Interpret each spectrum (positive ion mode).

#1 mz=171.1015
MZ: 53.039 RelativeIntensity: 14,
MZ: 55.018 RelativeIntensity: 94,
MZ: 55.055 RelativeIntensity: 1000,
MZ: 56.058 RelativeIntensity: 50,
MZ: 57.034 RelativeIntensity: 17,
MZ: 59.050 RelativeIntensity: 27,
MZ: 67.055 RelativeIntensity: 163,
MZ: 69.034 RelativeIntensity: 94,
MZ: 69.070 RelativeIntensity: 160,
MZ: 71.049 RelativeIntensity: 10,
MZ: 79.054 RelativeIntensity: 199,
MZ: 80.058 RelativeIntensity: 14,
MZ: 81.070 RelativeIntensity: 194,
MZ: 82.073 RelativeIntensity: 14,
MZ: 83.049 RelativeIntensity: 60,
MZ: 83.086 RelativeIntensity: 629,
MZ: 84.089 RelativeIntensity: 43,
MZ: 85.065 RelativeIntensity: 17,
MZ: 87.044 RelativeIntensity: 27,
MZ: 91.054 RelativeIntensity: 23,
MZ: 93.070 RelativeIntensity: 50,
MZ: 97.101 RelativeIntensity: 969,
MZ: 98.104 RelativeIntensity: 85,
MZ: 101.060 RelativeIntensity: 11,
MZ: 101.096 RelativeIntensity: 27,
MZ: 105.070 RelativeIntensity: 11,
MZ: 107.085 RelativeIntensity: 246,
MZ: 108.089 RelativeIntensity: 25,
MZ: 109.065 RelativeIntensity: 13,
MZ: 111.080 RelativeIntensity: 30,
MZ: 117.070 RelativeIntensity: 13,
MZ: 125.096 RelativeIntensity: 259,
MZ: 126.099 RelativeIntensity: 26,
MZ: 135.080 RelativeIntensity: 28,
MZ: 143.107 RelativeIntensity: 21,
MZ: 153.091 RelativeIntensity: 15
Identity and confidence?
Composition C9H15O3+; not identified further. Likely class: Lactones. Observed at 134 s.
Annotated peaks: 55.018: C3H3O+ (loss of C6H12O2) | 55.055: C4H7+ (loss of C5H8O3) | 67.055: C5H7+ (loss of C4H8O3) | 69.034: C4H5O+ (loss of C5H10O2) | 69.070: C5H9+ (loss of C4H6O3) | 79.054: C6H7+ (loss of C3H8O3) | 81.070: C6H9+ (loss of C3H6O3) | 83.049: C5H7O+ (loss of C4H8O2) | 83.086: C6H11+ (loss of C3H4O3) | 93.070: C7H9+ (loss of C2H6O3) | 97.101: C7H13+ (loss of C2H2O3) | 107.085: C8H11+ (loss of CH2O2 + H2O)

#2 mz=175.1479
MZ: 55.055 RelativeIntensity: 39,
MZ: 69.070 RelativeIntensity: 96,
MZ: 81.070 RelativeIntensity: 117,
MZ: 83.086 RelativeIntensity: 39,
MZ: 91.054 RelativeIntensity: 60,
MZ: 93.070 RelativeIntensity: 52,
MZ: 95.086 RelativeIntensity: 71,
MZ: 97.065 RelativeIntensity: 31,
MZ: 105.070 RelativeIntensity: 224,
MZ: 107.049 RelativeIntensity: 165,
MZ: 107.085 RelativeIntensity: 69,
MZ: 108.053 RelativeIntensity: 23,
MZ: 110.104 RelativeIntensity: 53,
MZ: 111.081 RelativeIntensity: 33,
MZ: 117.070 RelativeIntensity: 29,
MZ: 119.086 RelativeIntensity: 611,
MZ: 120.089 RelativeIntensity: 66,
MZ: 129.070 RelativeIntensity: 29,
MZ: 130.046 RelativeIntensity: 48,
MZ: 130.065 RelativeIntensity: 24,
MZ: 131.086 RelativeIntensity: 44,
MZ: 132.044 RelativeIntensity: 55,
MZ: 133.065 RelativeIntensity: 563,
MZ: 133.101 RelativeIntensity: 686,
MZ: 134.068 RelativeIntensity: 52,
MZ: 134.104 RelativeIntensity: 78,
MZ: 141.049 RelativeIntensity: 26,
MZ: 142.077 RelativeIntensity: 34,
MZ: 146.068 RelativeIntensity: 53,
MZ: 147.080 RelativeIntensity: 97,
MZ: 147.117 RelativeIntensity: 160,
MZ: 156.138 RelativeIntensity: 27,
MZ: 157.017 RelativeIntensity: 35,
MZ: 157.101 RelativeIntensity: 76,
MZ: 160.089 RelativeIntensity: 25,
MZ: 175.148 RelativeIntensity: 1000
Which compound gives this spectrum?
Composition C13H19+; not identified further. Observed at 135 s.
Annotated peaks: 55.055: C4H7+ (loss of C9H12) | 69.070: C5H9+ (loss of C8H10) | 81.070: C6H9+ (loss of C7H10) | 83.086: C6H11+ (loss of C7H8) | 91.054: C7H7+ (loss of C6H12) | 93.070: C7H9+ (loss of C6H10) | 95.086: C7H11+ (loss of C6H8) | 105.070: C8H9+ (loss of C5H10) | 107.085: C8H11+ (loss of C5H8) | 117.070: C9H9+ (loss of C4H10) | 119.086: C9H11+ (loss of C4H8) | 131.086: C10H11+ (loss of C3H8) | 147.117: C11H15+ (loss of C2H4) | 175.148: C13H19+ precursor

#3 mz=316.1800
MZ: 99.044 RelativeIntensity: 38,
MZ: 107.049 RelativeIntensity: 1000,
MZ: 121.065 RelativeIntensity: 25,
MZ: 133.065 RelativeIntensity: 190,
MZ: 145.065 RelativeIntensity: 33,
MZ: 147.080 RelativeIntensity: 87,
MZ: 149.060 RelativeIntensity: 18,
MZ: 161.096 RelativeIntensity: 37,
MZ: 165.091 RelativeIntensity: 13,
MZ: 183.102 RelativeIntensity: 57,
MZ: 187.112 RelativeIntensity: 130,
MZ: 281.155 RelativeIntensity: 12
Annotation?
Not annotated. Observed at 134 s.

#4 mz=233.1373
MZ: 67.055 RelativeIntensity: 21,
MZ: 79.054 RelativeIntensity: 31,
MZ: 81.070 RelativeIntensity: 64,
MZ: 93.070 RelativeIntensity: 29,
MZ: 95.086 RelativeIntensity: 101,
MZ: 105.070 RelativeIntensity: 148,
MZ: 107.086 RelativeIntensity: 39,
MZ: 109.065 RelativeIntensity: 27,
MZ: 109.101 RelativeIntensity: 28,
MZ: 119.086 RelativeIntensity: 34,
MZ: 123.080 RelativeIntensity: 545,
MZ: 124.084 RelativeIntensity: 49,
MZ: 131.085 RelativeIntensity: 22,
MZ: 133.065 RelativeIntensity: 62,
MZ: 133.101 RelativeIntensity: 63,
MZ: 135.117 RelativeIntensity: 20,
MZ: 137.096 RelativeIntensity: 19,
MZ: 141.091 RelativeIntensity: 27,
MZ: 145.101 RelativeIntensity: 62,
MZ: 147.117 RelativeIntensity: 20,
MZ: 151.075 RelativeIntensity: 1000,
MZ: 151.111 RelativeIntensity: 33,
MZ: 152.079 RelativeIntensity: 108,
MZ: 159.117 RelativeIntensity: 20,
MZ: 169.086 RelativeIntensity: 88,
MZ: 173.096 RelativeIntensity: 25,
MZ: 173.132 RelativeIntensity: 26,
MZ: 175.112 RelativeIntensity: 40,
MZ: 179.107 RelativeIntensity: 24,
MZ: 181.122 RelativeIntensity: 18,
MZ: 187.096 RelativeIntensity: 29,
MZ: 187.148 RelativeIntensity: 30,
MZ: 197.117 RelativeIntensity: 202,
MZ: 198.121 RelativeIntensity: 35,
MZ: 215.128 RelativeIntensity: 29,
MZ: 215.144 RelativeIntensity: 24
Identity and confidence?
Likely formula C11H20O5 ([M+H]+, ion C11H21O5+). Observed at 133 s.
Annotated peaks: 81.070: C6H9+ (loss of C5H12O5) | 95.086: C7H11+ (loss of C4H10O5) | 105.070: C8H9+ (loss of C3H12O5) | 133.065: C9H9O+ (loss of C2H12O4) | 151.075: C9H11O2+ (loss of C2H10O3) | 169.086: C9H13O3+ (loss of C2H8O2) | 197.117: C11H17O3+ (loss of 2 H2O)

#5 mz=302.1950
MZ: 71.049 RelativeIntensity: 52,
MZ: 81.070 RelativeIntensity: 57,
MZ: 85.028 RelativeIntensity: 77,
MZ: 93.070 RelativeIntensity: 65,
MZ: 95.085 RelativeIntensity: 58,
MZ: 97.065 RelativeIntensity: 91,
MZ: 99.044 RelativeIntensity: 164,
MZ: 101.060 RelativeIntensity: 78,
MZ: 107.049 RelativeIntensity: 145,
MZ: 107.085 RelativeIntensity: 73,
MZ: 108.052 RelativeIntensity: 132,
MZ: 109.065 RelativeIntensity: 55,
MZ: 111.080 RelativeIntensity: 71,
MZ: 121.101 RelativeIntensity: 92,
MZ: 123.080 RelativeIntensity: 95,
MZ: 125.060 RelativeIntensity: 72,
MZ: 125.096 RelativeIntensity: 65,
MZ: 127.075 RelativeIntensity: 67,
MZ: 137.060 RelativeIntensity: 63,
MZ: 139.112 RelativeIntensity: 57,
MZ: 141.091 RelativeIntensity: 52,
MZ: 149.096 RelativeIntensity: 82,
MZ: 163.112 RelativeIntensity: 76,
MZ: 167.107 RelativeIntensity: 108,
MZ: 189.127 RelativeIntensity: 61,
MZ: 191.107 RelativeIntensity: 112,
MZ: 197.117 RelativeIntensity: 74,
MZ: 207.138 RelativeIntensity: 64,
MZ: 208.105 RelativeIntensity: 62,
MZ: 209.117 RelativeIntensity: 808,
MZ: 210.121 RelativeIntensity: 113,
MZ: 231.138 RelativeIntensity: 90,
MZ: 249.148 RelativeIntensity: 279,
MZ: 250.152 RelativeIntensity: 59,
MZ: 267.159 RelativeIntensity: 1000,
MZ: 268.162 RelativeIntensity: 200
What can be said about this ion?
Likely formula C15H24O5 ([M+NH4]+, ion C15H28NO5+). Observed at 134 s.
Annotated peaks: 71.049: C4H7O+ | 81.070: C6H9+ | 85.028: C4H5O2+ | 93.070: C7H9+ | 95.085: C7H11+ | 97.065: C6H9O+ | 99.044: C5H7O2+ | 101.060: C5H9O2+ | 107.049: C7H7O+ (loss of C8H21NO4) | 107.085: C8H11+ (loss of C7H17NO5) | 109.065: C7H9O+ (loss of C8H19NO4) | 111.080: C7H11O+ (loss of C8H17NO4) | 125.060: C7H9O2+ (loss of C8H19NO3) | 127.075: C7H11O2+ (loss of C8H17NO3) | 137.060: C8H9O2+ (loss of C7H19NO3) | 139.112: C9H15O+ (loss of C6H13NO4) | 141.091: C8H13O2+ (loss of C7H15NO3) | 149.096: C10H13O+ (loss of C5H15NO4) | 163.112: C11H15O+ (loss of C4H13NO4) | 167.107: C10H15O2+ (loss of C5H13NO3) | 189.127: C13H17O+ (loss of C2H11NO4) | 191.107: C12H15O2+ (loss of C3H13NO3) | 197.117: C11H17O3+ (loss of C4H11NO2) | 207.138: C13H19O2+ (loss of C2H9NO3) | 209.117: C12H17O3+ (loss of C3H11NO2) | 231.138: C15H19O2+ (loss of H9NO3) | 249.148: C15H21O3+ (loss of 2 H2O + NH3) | 267.159: C15H23O4+ (loss of H2O + NH3)

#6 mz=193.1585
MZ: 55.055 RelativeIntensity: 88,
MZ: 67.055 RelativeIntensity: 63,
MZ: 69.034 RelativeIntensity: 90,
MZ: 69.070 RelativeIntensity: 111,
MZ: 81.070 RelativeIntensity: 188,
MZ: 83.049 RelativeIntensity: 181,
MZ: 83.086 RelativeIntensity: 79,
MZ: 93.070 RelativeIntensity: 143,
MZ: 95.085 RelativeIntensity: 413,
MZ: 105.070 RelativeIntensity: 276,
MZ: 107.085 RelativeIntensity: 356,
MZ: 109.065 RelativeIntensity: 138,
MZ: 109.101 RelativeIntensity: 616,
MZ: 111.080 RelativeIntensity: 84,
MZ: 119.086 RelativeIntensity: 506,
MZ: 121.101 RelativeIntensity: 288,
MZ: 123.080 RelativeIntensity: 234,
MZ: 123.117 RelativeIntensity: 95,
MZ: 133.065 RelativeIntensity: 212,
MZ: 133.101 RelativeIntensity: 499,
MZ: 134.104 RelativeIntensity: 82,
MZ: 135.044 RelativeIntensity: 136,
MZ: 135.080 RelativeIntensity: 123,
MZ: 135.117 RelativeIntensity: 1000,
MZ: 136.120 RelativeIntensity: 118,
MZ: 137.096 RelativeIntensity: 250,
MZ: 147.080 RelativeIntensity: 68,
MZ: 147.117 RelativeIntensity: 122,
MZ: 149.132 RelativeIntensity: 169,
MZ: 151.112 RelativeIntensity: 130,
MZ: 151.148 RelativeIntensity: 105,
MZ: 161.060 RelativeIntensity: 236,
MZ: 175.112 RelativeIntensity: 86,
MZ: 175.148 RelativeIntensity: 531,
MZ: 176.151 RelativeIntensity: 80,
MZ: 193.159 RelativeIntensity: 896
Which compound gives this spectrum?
Composition C13H21O+; not identified further. Observed at 134 s.
Annotated peaks: 55.055: C4H7+ (loss of C9H14O) | 67.055: C5H7+ (loss of C8H14O) | 69.034: C4H5O+ (loss of C9H16) | 69.070: C5H9+ (loss of C8H12O) | 81.070: C6H9+ (loss of C7H12O) | 83.049: C5H7O+ (loss of C8H14) | 83.086: C6H11+ (loss of C7H10O) | 93.070: C7H9+ (loss of C6H12O) | 95.085: C7H11+ (loss of C6H10O) | 105.070: C8H9+ (loss of C5H12O) | 107.085: C8H11+ (loss of C5H10O) | 109.065: C7H9O+ (loss of C6H12) | 109.101: C8H13+ (loss of C5H8O) | 111.080: C7H11O+ (loss of C6H10) | 119.086: C9H11+ (loss of C4H10O) | 123.117: C9H15+ (loss of C4H6O) | 135.117: C10H15+ (loss of C3H6O) | 137.096: C9H13O+ (loss of C4H8) | 147.117: C11H15+ (loss of C2H6O) | 149.132: C11H17+ (loss of C2H4O) | 151.112: C10H15O+ (loss of C3H6) | 151.148: C11H19+ (loss of C2H2O) | 175.148: C13H19+ (loss of H2O) | 193.159: C13H21O+ precursor

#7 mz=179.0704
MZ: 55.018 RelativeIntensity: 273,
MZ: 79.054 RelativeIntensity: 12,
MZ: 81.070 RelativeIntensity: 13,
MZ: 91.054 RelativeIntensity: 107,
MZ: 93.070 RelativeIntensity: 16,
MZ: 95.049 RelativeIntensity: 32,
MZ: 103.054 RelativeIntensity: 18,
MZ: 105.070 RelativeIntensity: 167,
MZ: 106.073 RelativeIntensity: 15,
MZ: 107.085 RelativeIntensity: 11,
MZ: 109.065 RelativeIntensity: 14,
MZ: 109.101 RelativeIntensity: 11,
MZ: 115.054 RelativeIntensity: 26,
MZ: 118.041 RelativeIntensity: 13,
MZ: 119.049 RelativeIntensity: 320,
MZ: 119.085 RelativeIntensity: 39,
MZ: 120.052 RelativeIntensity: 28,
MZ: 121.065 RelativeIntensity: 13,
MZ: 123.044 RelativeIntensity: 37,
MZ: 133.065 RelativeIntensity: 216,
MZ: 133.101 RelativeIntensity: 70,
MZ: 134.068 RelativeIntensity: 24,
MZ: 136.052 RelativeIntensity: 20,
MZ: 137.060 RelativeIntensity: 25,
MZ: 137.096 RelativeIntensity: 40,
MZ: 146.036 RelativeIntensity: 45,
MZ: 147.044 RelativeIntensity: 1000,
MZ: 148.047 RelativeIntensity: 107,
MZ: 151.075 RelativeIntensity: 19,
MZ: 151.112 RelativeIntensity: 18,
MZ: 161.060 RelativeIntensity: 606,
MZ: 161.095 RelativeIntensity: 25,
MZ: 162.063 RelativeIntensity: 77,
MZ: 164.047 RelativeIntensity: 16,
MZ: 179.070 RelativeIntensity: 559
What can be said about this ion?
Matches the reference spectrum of Coniferyl aldehyde. Formula C10H10O3, ion [M+H]+, structure COc1cc(C=CC=O)ccc1O. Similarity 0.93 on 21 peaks. Observed at 133 s.
Annotated peaks: 55.018: C3H3O+ (loss of C7H8O2) | 91.054: C7H7+ benzyl/tropylium | 95.049: C6H7O+ (loss of C4H4O2) | 103.054: C8H7+ (loss of C2H4O3) | 105.070: C8H9+ (loss of C2H2O3) | 115.054: C9H7+ (loss of CH2O2 + H2O) | 119.049: C8H7O+ (loss of C2H4O2) | 123.044: C7H7O2+ (*c1ccc(O)c(OC)c1) | 133.065: C9H9O+ (loss of CH2O2) | 137.060: C8H9O2+ (loss of C2H2O) | 147.044: C9H7O2+ coumaroyl acylium | 151.075: C9H11O2+ (loss of CO) | 161.060: C10H9O2+ (loss of H2O) | 179.070: C10H11O3+ precursor

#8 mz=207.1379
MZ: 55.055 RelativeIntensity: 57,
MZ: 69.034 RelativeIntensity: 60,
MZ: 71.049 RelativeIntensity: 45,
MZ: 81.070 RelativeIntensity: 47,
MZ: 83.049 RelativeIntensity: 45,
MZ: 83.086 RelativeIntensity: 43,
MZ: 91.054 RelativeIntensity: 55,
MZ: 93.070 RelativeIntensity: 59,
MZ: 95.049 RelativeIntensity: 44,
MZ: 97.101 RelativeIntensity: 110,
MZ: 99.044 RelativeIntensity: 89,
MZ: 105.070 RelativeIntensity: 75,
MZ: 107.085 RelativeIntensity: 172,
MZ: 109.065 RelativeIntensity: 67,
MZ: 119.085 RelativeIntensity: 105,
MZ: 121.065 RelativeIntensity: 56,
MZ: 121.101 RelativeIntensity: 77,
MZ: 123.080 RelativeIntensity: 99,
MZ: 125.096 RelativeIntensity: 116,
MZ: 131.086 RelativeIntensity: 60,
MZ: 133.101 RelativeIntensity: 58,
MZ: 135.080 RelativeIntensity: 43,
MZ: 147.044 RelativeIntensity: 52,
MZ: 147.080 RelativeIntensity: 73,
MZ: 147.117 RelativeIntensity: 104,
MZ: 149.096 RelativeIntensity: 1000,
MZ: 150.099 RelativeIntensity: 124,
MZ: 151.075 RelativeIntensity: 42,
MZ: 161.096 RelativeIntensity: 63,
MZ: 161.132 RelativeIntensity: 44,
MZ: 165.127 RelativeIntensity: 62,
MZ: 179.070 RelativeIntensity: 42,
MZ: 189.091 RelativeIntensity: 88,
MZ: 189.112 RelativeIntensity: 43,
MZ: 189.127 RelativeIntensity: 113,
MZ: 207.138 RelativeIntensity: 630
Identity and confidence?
Composition C13H19O2+; not identified further. Observed at 134 s.
Annotated peaks: 55.055: C4H7+ (loss of C9H12O2) | 69.034: C4H5O+ (loss of C9H14O) | 71.049: C4H7O+ (loss of C9H12O) | 81.070: C6H9+ (loss of C7H10O2) | 83.049: C5H7O+ (loss of C8H12O) | 83.086: C6H11+ (loss of C7H8O2) | 91.054: C7H7+ (loss of C6H12O2) | 93.070: C7H9+ (loss of C6H10O2) | 95.049: C6H7O+ (loss of C7H12O) | 97.101: C7H13+ (loss of C6H6O2) | 99.044: C5H7O2+ (loss of C8H12) | 105.070: C8H9+ (loss of C5H10O2) | 107.085: C8H11+ (loss of C5H8O2) | 109.065: C7H9O+ (loss of C6H10O) | 119.085: C9H11+ (loss of C4H8O2) | 121.065: C8H9O+ (loss of C5H10O) | 131.086: C10H11+ (loss of C3H8O2) | 147.080: C10H11O+ (loss of C3H8O) | 147.117: C11H15+ (loss of C2H4O2) | 149.096: C10H13O+ (loss of C3H6O) | 151.075: C9H11O2+ (loss of C4H8) | 161.096: C11H13O+ (loss of C2H6O) | 161.132: C12H17+ (loss of CH2O2) | 165.127: C11H17O+ (loss of C2H2O) | 189.127: C13H17O+ (loss of H2O) | 207.138: C13H19O2+ precursor

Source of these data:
Organism: Homo sapiens
MS platform: Q Exactive
Material: oral cavity swab
Time: day 7
Method: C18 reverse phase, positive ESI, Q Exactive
Extract: ethanol-water (9:1)
